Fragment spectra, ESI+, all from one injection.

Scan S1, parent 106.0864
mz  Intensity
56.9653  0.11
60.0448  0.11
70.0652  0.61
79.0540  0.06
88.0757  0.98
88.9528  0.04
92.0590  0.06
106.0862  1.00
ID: Best structure, with high confidence: Diethanolamine, OCCNCCO (C4H11NO2, [M+H]+). Class: Organonitrogen compounds. RT = 439 s.
Peaks: 60.0448: C2H6NO+ | 70.0652: C4H8N+ | 88.0757: C4H10NO+ | 106.0862: C4H12NO2+ (precursor)
Ranked candidates for C4H11NO2 [M+H]+: 91% Diethanolamine, OCCNCCO | 9% something else

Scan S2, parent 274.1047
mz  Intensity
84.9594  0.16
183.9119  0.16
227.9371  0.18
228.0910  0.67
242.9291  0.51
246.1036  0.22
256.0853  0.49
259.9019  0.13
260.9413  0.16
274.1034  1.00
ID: No annotation. RT = 440 s

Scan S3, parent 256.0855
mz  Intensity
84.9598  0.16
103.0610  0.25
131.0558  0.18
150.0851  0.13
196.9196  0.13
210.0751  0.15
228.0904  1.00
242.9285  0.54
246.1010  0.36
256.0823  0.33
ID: Not annotated. RT = 440 s

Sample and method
Source: Mus musculus
Instrument: Q Exactive HF
Run details: material: pancreatic islets
Title: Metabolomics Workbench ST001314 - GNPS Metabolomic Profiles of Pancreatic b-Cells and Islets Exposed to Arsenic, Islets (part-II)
